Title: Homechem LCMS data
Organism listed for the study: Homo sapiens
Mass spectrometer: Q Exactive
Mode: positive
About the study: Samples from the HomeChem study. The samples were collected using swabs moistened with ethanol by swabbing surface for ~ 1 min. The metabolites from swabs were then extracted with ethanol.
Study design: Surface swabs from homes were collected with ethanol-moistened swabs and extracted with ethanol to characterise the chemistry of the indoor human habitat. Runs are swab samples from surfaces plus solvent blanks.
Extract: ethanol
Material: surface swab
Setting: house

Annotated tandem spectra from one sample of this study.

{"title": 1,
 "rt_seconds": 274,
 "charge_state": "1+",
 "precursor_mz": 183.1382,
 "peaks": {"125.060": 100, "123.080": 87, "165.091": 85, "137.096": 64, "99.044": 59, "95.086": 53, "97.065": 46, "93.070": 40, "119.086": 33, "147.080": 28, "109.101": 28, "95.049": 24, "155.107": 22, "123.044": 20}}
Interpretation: The ion is C11H19O2+. (p = 0.99).
Peaks: 93.070 C7H9+ | 95.049 C6H7O+ | 95.086 C7H11+ | 97.065 C6H9O+ | 99.044 C5H7O2+ | 109.101 C8H13+ | 119.086 C9H11+ | 123.080 C8H11O+ | 125.060 C7H9O2+ | 137.096 C9H13O+ | 155.107 C9H15O2+

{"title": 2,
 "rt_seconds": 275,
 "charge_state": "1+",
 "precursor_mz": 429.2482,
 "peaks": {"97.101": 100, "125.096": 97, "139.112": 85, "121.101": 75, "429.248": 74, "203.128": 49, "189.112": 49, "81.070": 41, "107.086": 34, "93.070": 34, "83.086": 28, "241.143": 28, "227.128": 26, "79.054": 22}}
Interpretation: The ion is C22H37O8+. (p = 0.98).
Peaks: 79.054 C6H7+ | 81.070 C6H9+ | 83.086 C6H11+ | 93.070 C7H9+ | 97.101 C7H13+ | 107.086 C8H11+ | 121.101 C9H13+ | 139.112 C9H15O+ | 189.112 C9H17O4+ | 203.128 C10H19O4+ | 227.128 C12H19O4+ | 241.143 C13H21O4+ | 429.248 precursor

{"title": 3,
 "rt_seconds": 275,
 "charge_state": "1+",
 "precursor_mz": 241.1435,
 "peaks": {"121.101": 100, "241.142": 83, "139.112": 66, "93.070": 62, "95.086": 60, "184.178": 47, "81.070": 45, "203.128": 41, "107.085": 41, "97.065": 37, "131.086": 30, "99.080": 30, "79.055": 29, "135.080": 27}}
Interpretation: The ion is C13H21O4+. (p = 0.97).
Peaks: 79.055 C6H7+ | 81.070 C6H9+ | 93.070 C7H9+ | 95.086 C7H11+ | 97.065 C6H9O+ | 99.080 C6H11O+ | 107.085 C8H11+ | 121.101 C9H13+ | 131.086 C10H11+ | 139.112 C9H15O+ | 203.128 C10H19O4+ | 241.142 precursor

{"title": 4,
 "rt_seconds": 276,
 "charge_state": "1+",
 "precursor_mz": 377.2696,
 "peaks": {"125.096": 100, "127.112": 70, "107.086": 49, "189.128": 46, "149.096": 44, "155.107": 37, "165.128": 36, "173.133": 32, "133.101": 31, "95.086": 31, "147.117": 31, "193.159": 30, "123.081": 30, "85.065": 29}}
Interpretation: The ion is best explained as C23H37O4+.
Peaks: 85.065 C5H9O+ | 95.086 C7H11+ | 107.086 C8H11+ | 123.081 C8H11O+ | 127.112 C8H15O+ | 133.101 C10H13+ | 147.117 C11H15+ | 149.096 C10H13O+ | 155.107 C9H15O2+ | 165.128 C11H17O+ | 173.133 C13H17+ | 189.128 C13H17O+ | 193.159 C13H21O+

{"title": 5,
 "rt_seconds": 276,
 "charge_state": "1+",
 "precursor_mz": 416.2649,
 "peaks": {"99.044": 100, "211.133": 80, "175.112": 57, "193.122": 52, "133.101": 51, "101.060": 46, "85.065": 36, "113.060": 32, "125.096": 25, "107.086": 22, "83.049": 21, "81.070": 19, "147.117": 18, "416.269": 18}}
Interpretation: Likely formula C21H34O7 ([M+NH4]+, ion C21H38NO7+). (p = 0.92).
Peaks: 81.070 C6H9+ | 83.049 C5H7O+ | 85.065 C5H9O+ | 99.044 C5H7O2+ | 101.060 C5H9O2+ | 107.086 C8H11+ | 113.060 C6H9O2+ | 133.101 C10H13+ | 147.117 C11H15+ | 175.112 C12H15O+ | 193.122 C12H17O2+ | 211.133 C12H19O3+ | 416.269 precursor

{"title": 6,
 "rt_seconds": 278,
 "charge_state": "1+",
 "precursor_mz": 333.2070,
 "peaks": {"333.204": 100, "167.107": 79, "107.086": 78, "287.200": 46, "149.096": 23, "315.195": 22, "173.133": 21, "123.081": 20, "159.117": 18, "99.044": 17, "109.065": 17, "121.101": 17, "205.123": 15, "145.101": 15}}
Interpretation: The ion is C20H29O4+. (p = 1.00).
Peaks: 99.044 C5H7O2+ | 107.086 C8H11+ | 109.065 C7H9O+ | 121.101 C9H13+ | 123.081 C8H11O+ | 145.101 C11H13+ | 149.096 C10H13O+ | 159.117 C12H15+ | 167.107 C10H15O2+ | 173.133 C13H17+ | 205.123 C13H17O2+ | 287.200 C19H27O2+ | 315.195 C20H27O3+ | 333.204 precursor

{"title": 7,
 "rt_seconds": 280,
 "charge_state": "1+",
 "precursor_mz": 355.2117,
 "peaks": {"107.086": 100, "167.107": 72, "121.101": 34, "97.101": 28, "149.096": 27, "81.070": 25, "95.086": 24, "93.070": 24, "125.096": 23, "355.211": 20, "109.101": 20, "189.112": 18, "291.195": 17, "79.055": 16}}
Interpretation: The ion is C19H31O6+. (p = 0.95).
Peaks: 79.055 C6H7+ | 81.070 C6H9+ | 93.070 C7H9+ | 95.086 C7H11+ | 97.101 C7H13+ | 107.086 C8H11+ | 109.101 C8H13+ | 121.101 C9H13+ | 149.096 C10H13O+ | 167.107 C10H15O2+ | 189.112 C9H17O4+ | 291.195 C18H27O3+ | 355.211 precursor

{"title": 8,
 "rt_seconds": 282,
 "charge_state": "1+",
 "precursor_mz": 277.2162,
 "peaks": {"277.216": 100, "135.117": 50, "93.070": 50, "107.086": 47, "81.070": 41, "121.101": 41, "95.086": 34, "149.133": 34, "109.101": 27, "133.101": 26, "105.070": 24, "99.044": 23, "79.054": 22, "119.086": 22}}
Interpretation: The ion is C18H29O2+. (p = 1.00).
Peaks: 79.054 C6H7+ | 81.070 C6H9+ | 93.070 C7H9+ | 95.086 C7H11+ | 99.044 C5H7O2+ | 105.070 C8H9+ | 107.086 C8H11+ | 109.101 C8H13+ | 119.086 C9H11+ | 121.101 C9H13+ | 133.101 C10H13+ | 135.117 C10H15+ | 149.133 C11H17+ | 277.216 precursor

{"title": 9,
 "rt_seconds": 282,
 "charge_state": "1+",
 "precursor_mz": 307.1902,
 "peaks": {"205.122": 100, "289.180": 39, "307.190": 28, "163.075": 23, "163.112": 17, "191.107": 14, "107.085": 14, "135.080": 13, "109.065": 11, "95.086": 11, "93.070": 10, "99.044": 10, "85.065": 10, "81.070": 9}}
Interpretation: The ion is C18H27O4+. (p = 1.00).
Peaks: 81.070 C6H9+ | 85.065 C5H9O+ | 93.070 C7H9+ | 95.086 C7H11+ | 99.044 C5H7O2+ | 107.085 C8H11+ | 109.065 C7H9O+ | 163.075 C10H11O2+ | 163.112 C11H15O+ | 191.107 C12H15O2+ | 205.122 C13H17O2+ | 289.180 C18H25O3+ | 307.190 precursor

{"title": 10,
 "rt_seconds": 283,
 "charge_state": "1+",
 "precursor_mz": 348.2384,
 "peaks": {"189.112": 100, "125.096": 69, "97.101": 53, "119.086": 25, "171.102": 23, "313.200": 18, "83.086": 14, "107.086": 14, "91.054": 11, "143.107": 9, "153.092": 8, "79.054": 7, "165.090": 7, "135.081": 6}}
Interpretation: The ion is C17H34NO6+. Class: Fatty Acyls. (p = 1.00).
Peaks: 79.054 C6H7+ | 83.086 C6H11+ | 91.054 C7H7+ | 97.101 C7H13+ | 107.086 C8H11+ | 119.086 C9H11+ | 143.107 C8H15O2+ | 153.092 C9H13O2+ | 165.090 C10H13O2+ | 171.102 C9H15O3+ | 189.112 C9H17O4+ | 313.200 C17H29O5+

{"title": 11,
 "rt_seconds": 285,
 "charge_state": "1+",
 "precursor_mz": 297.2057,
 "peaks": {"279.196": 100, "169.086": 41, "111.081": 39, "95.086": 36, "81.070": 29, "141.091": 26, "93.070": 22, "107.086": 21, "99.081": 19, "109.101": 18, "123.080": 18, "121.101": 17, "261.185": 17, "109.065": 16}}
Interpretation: Likely formula C17H28O4 ([M+H]+, ion C17H29O4+). (p = 0.79).
Peaks: 81.070 C6H9+ | 93.070 C7H9+ | 95.086 C7H11+ | 99.081 C6H11O+ | 107.086 C8H11+ | 109.065 C7H9O+ | 109.101 C8H13+ | 111.081 C7H11O+ | 121.101 C9H13+ | 123.080 C8H11O+ | 141.091 C8H13O2+ | 169.086 C9H13O3+ | 261.185 C17H25O2+ | 279.196 C17H27O3+

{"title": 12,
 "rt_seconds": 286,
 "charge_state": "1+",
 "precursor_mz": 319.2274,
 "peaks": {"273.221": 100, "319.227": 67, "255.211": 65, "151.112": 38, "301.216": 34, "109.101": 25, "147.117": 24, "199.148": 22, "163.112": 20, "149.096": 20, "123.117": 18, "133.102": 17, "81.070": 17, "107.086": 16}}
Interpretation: The ion is C20H31O3+. (p = 1.00).
Peaks: 81.070 C6H9+ | 107.086 C8H11+ | 109.101 C8H13+ | 123.117 C9H15+ | 133.102 C10H13+ | 147.117 C11H15+ | 149.096 C10H13O+ | 151.112 C10H15O+ | 163.112 C11H15O+ | 199.148 C15H19+ | 255.211 C19H27+ | 273.221 C19H29O+ | 301.216 C20H29O2+ | 319.227 precursor

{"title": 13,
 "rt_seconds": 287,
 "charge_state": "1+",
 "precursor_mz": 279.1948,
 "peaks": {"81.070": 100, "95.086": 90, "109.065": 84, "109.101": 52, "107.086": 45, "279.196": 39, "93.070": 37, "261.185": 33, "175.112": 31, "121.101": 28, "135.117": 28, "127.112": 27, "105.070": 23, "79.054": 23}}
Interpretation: The ion is C17H27O3+. (p = 0.99) Co-elutes with 11, which gives this ion as a fragment: possibly formed in the source.
Peaks: 79.054 C6H7+ | 81.070 C6H9+ | 93.070 C7H9+ | 95.086 C7H11+ | 105.070 C8H9+ | 107.086 C8H11+ | 109.065 C7H9O+ | 109.101 C8H13+ | 121.101 C9H13+ | 127.112 C8H15O+ | 135.117 C10H15+ | 175.112 C12H15O+ | 261.185 C17H25O2+ | 279.196 precursor

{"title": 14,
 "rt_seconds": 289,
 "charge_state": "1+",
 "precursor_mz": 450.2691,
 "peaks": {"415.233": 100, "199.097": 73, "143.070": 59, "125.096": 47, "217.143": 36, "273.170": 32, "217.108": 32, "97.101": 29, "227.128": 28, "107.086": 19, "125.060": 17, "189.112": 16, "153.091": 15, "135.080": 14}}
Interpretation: Likely formula C21H36O9 ([M+NH4]+, ion C21H40NO9+). (p = 0.95).
Peaks: 97.101 C7H13+ | 107.086 C8H11+ | 125.060 C7H9O2+ | 143.070 C7H11O3+ | 153.091 C9H13O2+ | 189.112 C9H17O4+ | 199.097 C10H15O4+ | 217.108 C10H17O5+ | 217.143 C11H21O4+ | 227.128 C12H19O4+ | 273.170 C14H25O5+ | 415.233 C21H35O8+

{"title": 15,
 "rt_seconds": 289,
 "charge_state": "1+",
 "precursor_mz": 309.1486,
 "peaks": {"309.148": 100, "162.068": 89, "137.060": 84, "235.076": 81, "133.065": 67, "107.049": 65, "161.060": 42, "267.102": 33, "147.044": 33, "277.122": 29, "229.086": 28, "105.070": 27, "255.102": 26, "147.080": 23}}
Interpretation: The ion is C20H21O3+. (p = 0.98).
Peaks: 105.070 C8H9+ | 107.049 C7H7O+ | 133.065 C9H9O+ | 137.060 C8H9O2+ | 147.044 C9H7O2+ | 147.080 C10H11O+ | 161.060 C10H9O2+ | 162.068 C10H10O2+• | 229.086 C14H13O3+ | 235.076 C16H11O2+ | 255.102 C16H15O3+ | 267.102 C17H15O3+ | 277.122 C19H17O2+ | 309.148 precursor

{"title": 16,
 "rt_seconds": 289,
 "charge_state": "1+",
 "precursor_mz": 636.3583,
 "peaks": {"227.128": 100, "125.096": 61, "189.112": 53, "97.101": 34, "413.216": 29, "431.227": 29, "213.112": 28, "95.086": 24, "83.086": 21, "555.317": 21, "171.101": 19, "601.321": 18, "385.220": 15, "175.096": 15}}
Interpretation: Likely formula C30H50O13 ([M+NH4]+, ion C30H54NO13+). (p = 0.98).
Peaks: 83.086 C6H11+ | 95.086 C7H11+ | 97.101 C7H13+ | 171.101 C9H15O3+ | 175.096 C8H15O4+ | 189.112 C9H17O4+ | 213.112 C11H17O4+ | 227.128 C12H19O4+ | 413.216 C21H33O8+ | 431.227 C21H35O9+ | 555.317 C29H47O10+ | 601.321 C30H49O12+

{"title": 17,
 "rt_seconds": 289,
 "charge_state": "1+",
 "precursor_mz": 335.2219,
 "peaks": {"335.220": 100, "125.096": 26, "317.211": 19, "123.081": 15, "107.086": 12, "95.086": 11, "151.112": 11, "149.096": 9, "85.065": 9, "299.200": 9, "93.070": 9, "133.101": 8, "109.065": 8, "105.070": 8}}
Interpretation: The ion is C20H31O4+. (p = 1.00).
Peaks: 85.065 C5H9O+ | 93.070 C7H9+ | 95.086 C7H11+ | 105.070 C8H9+ | 107.086 C8H11+ | 109.065 C7H9O+ | 123.081 C8H11O+ | 133.101 C10H13+ | 149.096 C10H13O+ | 151.112 C10H15O+ | 299.200 C20H27O2+ | 317.211 C20H29O3+ | 335.220 precursor

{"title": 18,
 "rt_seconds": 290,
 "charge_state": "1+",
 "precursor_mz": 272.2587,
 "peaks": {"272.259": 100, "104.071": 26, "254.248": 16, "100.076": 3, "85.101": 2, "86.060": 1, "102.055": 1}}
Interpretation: Likely formula C16H33NO2 ([M+H]+, ion C16H34NO2+). (p = 0.89).
Peaks: 85.101 C6H13+ | 86.060 C4H8NO+ | 100.076 C5H10NO+ | 104.071 C4H10NO2+ | 254.248 C16H32NO+ | 272.259 precursor
Structure candidates for C16H33NO2 [M+H]+, most likely first: 2-(Dodecyldimethylammonio)acetate, CCCCCCCCCCCC[N+](C)(C)CC(=O)[O-]: 0.45 | 4-dodecyl-4-oxidomorpholin-4-ium, CCCCCCCCCCCC[N+]1([O-])CCOCC1: 0.06 | something else: 0.49

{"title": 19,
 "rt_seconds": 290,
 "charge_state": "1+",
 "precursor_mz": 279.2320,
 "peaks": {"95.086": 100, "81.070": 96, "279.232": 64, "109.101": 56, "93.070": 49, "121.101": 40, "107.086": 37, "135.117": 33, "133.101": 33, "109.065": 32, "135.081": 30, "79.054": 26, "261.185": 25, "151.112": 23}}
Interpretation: The ion is C18H31O2+. (p = 1.00).
Peaks: 79.054 C6H7+ | 81.070 C6H9+ | 93.070 C7H9+ | 95.086 C7H11+ | 107.086 C8H11+ | 109.065 C7H9O+ | 109.101 C8H13+ | 121.101 C9H13+ | 133.101 C10H13+ | 135.117 C10H15+ | 151.112 C10H15O+ | 279.232 precursor

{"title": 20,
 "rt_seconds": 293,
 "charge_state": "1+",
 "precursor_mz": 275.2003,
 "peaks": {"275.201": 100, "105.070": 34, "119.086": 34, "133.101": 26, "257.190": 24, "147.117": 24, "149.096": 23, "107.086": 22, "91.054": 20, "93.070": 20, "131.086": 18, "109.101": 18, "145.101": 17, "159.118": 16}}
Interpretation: The ion is C18H27O2+. (p = 1.00).
Peaks: 91.054 C7H7+ | 93.070 C7H9+ | 105.070 C8H9+ | 107.086 C8H11+ | 109.101 C8H13+ | 119.086 C9H11+ | 131.086 C10H11+ | 133.101 C10H13+ | 145.101 C11H13+ | 147.117 C11H15+ | 149.096 C10H13O+ | 159.118 C12H15+ | 257.190 C18H25O+ | 275.201 precursor
